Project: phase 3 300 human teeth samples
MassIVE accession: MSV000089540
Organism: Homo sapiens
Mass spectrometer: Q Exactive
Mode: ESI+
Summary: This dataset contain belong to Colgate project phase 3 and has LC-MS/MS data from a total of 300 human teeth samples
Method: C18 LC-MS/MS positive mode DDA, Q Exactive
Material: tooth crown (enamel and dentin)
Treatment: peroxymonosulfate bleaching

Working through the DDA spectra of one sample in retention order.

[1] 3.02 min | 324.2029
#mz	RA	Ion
55.0548	13	C4H7+
57.0340	11	C3H5O+
59.0497	21	C3H7O+
69.0703	11	C5H9+
70.0655	22
71.0495	19	C4H7O+
85.0650	10	C5H9O+
86.0968	13
95.0856	49	C7H11+
97.0650	100	C6H9O+
99.0443	40	C5H7O2+
101.0598	36	C5H9O2+
109.0762	9
111.0807	14	C7H11O+
113.0600	28	C6H9O2+
115.0755	9	C6H11O2+
121.1010	9	C9H13+
123.0807	58
131.0709	52	C6H11O3+
137.0967	12	C9H13O+
179.1061	9	C11H15O2+
324.2072	20
ID: Composition C14H30NO7+; not identified further.

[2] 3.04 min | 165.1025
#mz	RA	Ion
55.0547	6	C4H7+
72.0812	53	C4H10N+ (C5H3NO lost)
94.0289	12	C5H4NO+ (C4H9N lost)
98.0602	78	C5H8NO+ (C4H5N lost)
107.0859	4	C8H11+ (CH2N2O lost)
108.0443	3
119.0855	7
122.0602	4	C7H8NO+ (C2H5N lost)
122.0968	4	C8H12N+ (HNCO lost)
123.0804	7
137.0598	2
148.0758	7	C9H10NO+ (NH3 lost)
165.1023	100	precursor
ID: Likely formula C9H12N2O ([M+H]+, ion C9H13N2O+).
Chance of each structure for C9H12N2O [M+H]+: pyrrolidin-1-yl(1H-pyrrol-2-yl)methanone, O=C(c1ccc[nH]1)N1CCCC1: 13%; 3-(dimethylamino)-1-(1H-pyrrol-2-yl)prop-2-en-1-one, CN(C)C=CC(=O)c1ccc[nH]1: 5%; not listed: 82%

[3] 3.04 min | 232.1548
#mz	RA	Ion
55.0547	14	C4H7+
57.0341	12	C3H5O+
59.0497	11	C3H7O+
69.0704	10	C5H9+
73.0650	9	C4H9O+
94.0290	78
95.0855	16	C7H11+
97.0650	94	C6H9O+
99.0443	100	C5H7O2+
101.0597	13	C5H9O2+
111.0810	12	C7H11O+
115.0757	20	C6H11O2+
122.0602	46
123.0807	65
131.0496	44
137.0970	11	C9H13O+ (C2H9NO3 lost)
139.0866	9
157.0861	17	C8H13O3+ (C3H9NO lost)
179.1069	9	C11H15O2+ (2 H2O + NH3 lost)
186.0922	10
188.1069	10
205.1341	13
ID: Composition C11H22NO4+; not identified further.

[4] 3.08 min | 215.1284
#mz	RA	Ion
55.0547	8	C4H7+
57.0340	10	C3H5O+
59.0496	11	C3H7O+
69.0702	11	C5H9+
79.0545	8	C6H7+
81.0703	5	C6H9+
95.0859	18	C7H11+
97.0650	100	C6H9O+
98.0680	6
99.0442	43	C5H7O2+
100.0759	10
101.0597	9	C5H9O2+
109.1012	8	C8H13+
111.0809	5	C7H11O+
114.0913	6
121.1015	6	C9H13+ (C2H6O4 lost)
123.0808	40
137.0966	7	C9H13O+ (C2H6O3 lost)
139.0756	8	C8H11O2+ (C3H8O2 lost)
179.1081	5
181.1223	10
198.0915	5
ID: Likely formula C11H18O4 ([M+H]+, ion C11H19O4+).

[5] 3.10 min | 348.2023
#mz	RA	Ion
70.0655	35
85.0286	15	C4H5O2+
95.0856	15	C7H11+
97.0650	75	C6H9O+
99.0442	41	C5H7O2+
101.0599	33	C5H9O2+
107.0856	13	C8H11+
109.0651	58	C7H9O+
111.0442	16	C6H7O2+
111.0808	22	C7H11O+
113.0598	30	C6H9O2+
115.0757	25	C6H11O2+
121.1015	13	C9H13+
123.0808	45
125.0602	23	C7H9O2+
127.0761	14	C7H11O2+
137.0967	13	C9H13O+
139.0760	15	C8H11O2+
141.0915	14	C8H13O2+
151.0869	22
169.0863	100	C9H13O3+
179.0824	35
ID: Composition C16H30NO7+; not identified further.

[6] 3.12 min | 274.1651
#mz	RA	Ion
59.0498	42	C3H7O+
70.0655	20
95.0859	17	C7H11+
97.0650	29	C6H9O+
101.0599	23	C5H9O2+
111.0446	34	C6H7O2+
111.0806	64	C7H11O+
113.0599	31	C6H9O2+
115.0755	15	C6H11O2+
123.0808	22
125.0963	24	C8H13O+
129.1025	16
131.0707	100	C6H11O3+
135.0809	15	C9H11O+
139.0758	22	C8H11O2+
153.0913	34	C9H13O2+
171.1018	61	C9H15O3+
183.1026	30	C10H15O3+ (C3H9NO2 lost)
195.1381	15	C12H19O2+ (CH5NO3 lost)
199.0971	19	C10H15O4+ (C3H9NO lost)
223.1336	18
241.1439	15
ID: Composition C13H24NO5+; not identified further.

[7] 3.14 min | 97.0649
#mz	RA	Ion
55.0183	3	C3H3O+ (C3H6 lost)
55.0549	2	C4H7+ (C2H2O lost)
67.0547	3	C5H7+ (CH2O lost)
69.0450	2
69.0703	11	C5H9+ (CO lost)
79.0545	13	C6H7+ (H2O lost)
83.0233	2
95.0491	2
97.0650	100	precursor
ID: Composition C6H9O+; not identified further.

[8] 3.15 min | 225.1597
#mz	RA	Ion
70.0656	49	C4H8N+
84.0816	2
85.0283	2
86.0965	4
95.0857	2
97.0650	4	C6H9O+
110.0596	2
112.0397	6	C5H6NO2+
112.0760	100	C6H10NO+
113.0598	3
113.0790	4
122.0967	3
123.0808	3
124.0761	2
127.0867	2
140.0711	27	C7H10NO2+ (C5H11N lost)
152.1075	3
165.0917	2
166.1223	3
180.1383	2
208.1339	5	C12H18NO2+ (NH3 lost)
ID: Composition C12H21N2O2+; not identified further.

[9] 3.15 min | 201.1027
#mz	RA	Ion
69.0338	3	C4H5O+
81.0700	3	C6H9+
86.0964	3
91.0544	3	C7H7+
95.0605	11	C5H7N2+
95.0856	8
97.0646	6	C6H9O+
105.0700	4	C8H9+ (C4H4N2O lost)
109.1013	4
113.0597	4
115.0757	3
119.0858	2	C9H11+ (C3H2N2O lost)
121.1013	3
123.0557	43	C6H7N2O+ (C6H6 lost)
123.0806	10
137.0964	6
158.0968	3	C11H12N+ (HNCO lost)
165.0909	3
167.1068	3
170.0606	3	C11H8NO+ (CH5N lost)
184.0766	2	C12H10NO+ (NH3 lost)
201.1027	100	precursor
ID: Likely formula C12H12N2O ([M+H]+, ion C12H13N2O+).

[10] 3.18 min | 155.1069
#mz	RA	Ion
55.0547	9	C4H7+
57.0705	15	C4H9+ (C5H6O2 lost)
67.0547	25	C5H7+ (C4H8O2 lost)
69.0701	8	C5H9+ (C4H6O2 lost)
72.0812	85
81.0700	18	C6H9+ (C3H6O2 lost)
83.0492	8	C5H7O+ (C4H8O lost)
85.0284	10	C4H5O2+ (C5H10 lost)
95.0496	9	C6H7O+ (C3H8O lost)
95.0857	100	C7H11+ (C2H4O2 lost)
97.0650	50	C6H9O+ (C3H6O lost)
99.0444	9	C5H7O2+ (C4H8 lost)
109.0649	14	C7H9O+ (C2H6O lost)
109.1016	78	C8H13+ (CH2O2 lost)
111.0805	7	C7H11O+ (C2H4O lost)
112.0760	17
113.0600	8	C6H9O2+ (C3H6 lost)
113.0962	16	C7H13O+ (C2H2O lost)
123.0805	12
137.0603	8
137.0966	42	C9H13O+ (H2O lost)
155.1074	25	precursor
ID: Composition C9H15O2+; not identified further.

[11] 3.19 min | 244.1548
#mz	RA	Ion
70.0654	7
97.0649	16	C6H9O+
99.0443	6	C5H7O2+
101.0598	10	C5H9O2+
105.0700	7	C8H9+
109.0651	40	C7H9O+
111.0444	7	C6H7O2+
113.0599	9	C6H9O2+
121.1014	22	C9H13+
123.0808	40
127.0760	6	C7H11O2+
131.0497	7	C9H7O+
139.1126	6	C9H15O+
149.0968	13	C10H13O+ (C2H9NO3 lost)
163.1118	9	C11H15O+ (CH7NO3 lost)
167.1067	20	C10H15O2+ (C2H7NO2 lost)
169.0862	100	C9H13O3+ (C3H9NO lost)
170.0900	7
181.1224	9	C11H17O2+ (CH5NO2 lost)
191.1068	13	C12H15O2+ (2 H2O + NH3 lost)
200.1077	6
209.1180	8	C12H17O3+ (H2O + NH3 lost)
ID: Likely formula C12H18O4 ([M+NH4]+, ion C12H22NO4+).

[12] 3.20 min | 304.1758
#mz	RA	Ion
95.0857	13	C7H11+
97.0650	23	C6H9O+
99.0443	16	C5H7O2+
101.0599	25	C5H9O2+
107.0857	10	C8H11+
109.0651	51	C7H9O+
111.0443	18	C6H7O2+
111.0807	15	C7H11O+
113.0599	21	C6H9O2+
121.1016	19	C9H13+
123.0809	44
123.1175	10	C9H15+
125.0599	12	C7H9O2+
125.0966	25	C8H13O+
127.0757	17	C7H11O2+
139.1122	11	C9H15O+
141.0911	10	C8H13O2+
149.0965	10	C10H13O+
167.1070	13	C10H15O2+
169.0862	100	C9H13O3+
191.1062	11	C12H15O2+
209.1176	15	C12H17O3+ (C2H9NO3 lost)
ID: Likely formula C14H22O6 ([M+NH4]+, ion C14H26NO6+).

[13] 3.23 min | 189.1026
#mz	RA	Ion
91.0546	4	C7H7+ (C4H6N2O lost)
96.0446	61	C5H6NO+ (C6H7N lost)
107.0490	2
110.0607	2
111.0807	7	C7H11O+ (C4H2N2 lost)
115.0712	2
122.0602	10	C7H8NO+ (C4H5N lost)
125.0965	2
144.0810	3	C10H10N+ (CH3NO lost)
147.0921	4	C9H11N2+ (C2H2O lost)
153.0918	3
161.1083	5	C10H13N2+ (CO lost)
172.0760	5	C11H10NO+ (NH3 lost)
189.1029	100	precursor
ID: Likely formula C11H12N2O ([M+H]+, ion C11H13N2O+).

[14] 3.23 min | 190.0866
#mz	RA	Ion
87.1207	1
91.0542	2
96.0445	100	C5H6NO+ (C6H6O lost)
97.0479	2
107.0495	2
122.0603	2
147.0919	1
172.0761	3
190.0867	89	precursor
ID: Composition C11H12NO2+; not identified further.

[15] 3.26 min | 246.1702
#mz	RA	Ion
70.0656	13
97.0651	12	C6H9O+
101.0601	25	C5H9O2+
107.0856	20	C8H11+
109.0651	100	C7H9O+
111.0442	12	C6H7O2+
111.0806	10	C7H11O+
113.0598	12	C6H9O2+
123.0806	34
123.1171	19	C9H15+
124.0868	14
127.0757	11	C7H11O2+
135.0806	15	C9H11O+
147.1166	21	C11H15+ (CH9NO4 lost)
151.1121	22	C10H15O+ (C2H9NO3 lost)
158.0966	23	C11H12N+ (CH12O4 lost)
169.0863	86	C9H13O3+ (C3H11NO lost)
170.0898	14
183.1382	12	C11H19O2+ (CH5NO2 lost)
193.1229	38	C12H17O2+ (2 H2O + NH3 lost)
200.1078	12
211.1331	17	C12H19O3+ (H2O + NH3 lost)
ID: Composition C12H24NO4+; not identified further.

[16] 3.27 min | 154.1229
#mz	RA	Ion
55.0547	4	C4H7+ (C5H9NO lost)
59.0735	2
67.0547	3	C5H7+ (C4H9NO lost)
69.0703	6	C5H9+ (C4H7NO lost)
81.0699	2	C6H9+ (C3H7NO lost)
83.0493	4	C5H7O+ (C4H9N lost)
84.0447	2	C4H6NO+ (C5H10 lost)
93.0700	3	C7H9+ (C2H7NO lost)
95.0494	2	C6H7O+ (C3H9N lost)
95.0857	13	C7H11+ (C2H5NO lost)
97.0649	5	C6H9O+ (C3H7N lost)
98.0601	6	C5H8NO+ (C4H8 lost)
107.0856	2	C8H11+ (CH5NO lost)
109.0655	4	C7H9O+ (C2H7N lost)
109.1014	10	C8H13+ (CH3NO lost)
111.0681	2
111.0809	7	C7H11O+ (C2H5N lost)
112.0761	9	C6H10NO+ (C3H6 lost)
113.0964	2	C7H13O+ (C2H3N lost)
136.1127	2	C9H14N+ (H2O lost)
137.0966	6	C9H13O+ (NH3 lost)
154.1230	100	precursor
ID: Composition C9H16NO+; not identified further.

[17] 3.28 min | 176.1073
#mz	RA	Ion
68.9989	3
91.0541	7	C7H7+ (C4H7NO lost)
98.0602	6	C5H8NO+ (C6H6 lost)
105.0701	100	C8H9+ (C3H5NO lost)
106.0733	9
107.9255	3
111.1348	3
119.0858	10	C9H11+ (C2H3NO lost)
121.1013	5	C9H13+ (C2HNO lost)
122.0968	53	C8H12N+ (C3H2O lost)
123.1002	3
134.0961	4	C9H12N+ (C2H2O lost)
136.0761	4	C8H10NO+ (C3H4 lost)
137.0965	11	C9H13O+ (C2HN lost)
159.1168	5
161.0962	4
161.1336	3
ID: Likely formula C11H13NO ([M+H]+, ion C11H14NO+).
Chance of each structure for C11H13NO [M+H]+: C3 1 N-Acyl 2-phenylethylamine, C=CC(=O)NCCc1ccccc1: 13%; not listed: 87%

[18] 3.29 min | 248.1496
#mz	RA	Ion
57.0340	33	C3H5O+
59.0496	36	C3H7O+
69.0339	24	C4H5O+
81.0702	42	C6H9+
83.0858	22	C6H11+
85.0649	40	C5H9O+
95.0860	23	C7H11+
97.0651	40	C6H9O+
99.0445	62	C5H7O2+
101.0600	34	C5H9O2+
107.0858	37	C8H11+
111.0807	29	C7H11O+
113.0599	62	C6H9O2+
121.1014	22	C9H13+
123.0807	33
123.1173	100	C9H15+
124.0871	34
125.0964	32	C8H13O+
137.0959	23	C9H13O+
155.1066	32	C9H15O2+ (C2H7NO3 lost)
206.0818	26
230.1183	35
ID: Composition C11H22NO5+; not identified further.

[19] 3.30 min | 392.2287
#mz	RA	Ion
69.0704	18	C5H9+
70.0655	26
71.0860	19	C5H11+
74.0968	16
86.0966	18
93.0702	18	C7H9+
95.0493	20	C6H7O+
95.0856	20	C7H11+
97.0650	85	C6H9O+
99.0443	51	C5H7O2+
101.0599	39	C5H9O2+
109.0651	38	C7H9O+
111.0806	33	C7H11O+
113.0600	53	C6H9O2+
115.0755	47	C6H11O2+
121.1014	25	C9H13+
123.0808	61
125.0603	15	C7H9O2+
131.0705	24	C6H11O3+
149.0237	100	C8H5O3+
153.0913	17	C9H13O2+
169.0863	20	C9H13O3+
ID: Composition C18H34NO8+; not identified further.

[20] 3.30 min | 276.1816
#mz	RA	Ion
70.0656	7
97.0649	11	C6H9O+
101.0598	8	C5H9O2+
111.0442	8	C6H7O2+
111.0806	14	C7H11O+
113.0597	10	C6H9O2+
115.0758	8	C6H11O2+
121.1011	7	C9H13+
123.0804	8
135.1172	7	C10H15+
137.0962	7	C9H13O+
149.1327	13	C11H17+
153.0911	6
153.1276	11	C10H17O+
171.1019	6	C9H15O3+
177.1279	37	C12H17O+ (CH9NO4 lost)
183.1017	13	C10H15O3+ (C3H11NO2 lost)
195.1386	100	C12H19O2+ (CH7NO3 lost)
196.1422	7
205.1227	6	C13H17O2+ (H9NO3 lost)
223.1334	16	C13H19O3+ (2 H2O + NH3 lost)
259.1458	7
ID: Likely formula C13H22O5 ([M+NH4]+, ion C13H26NO5+).
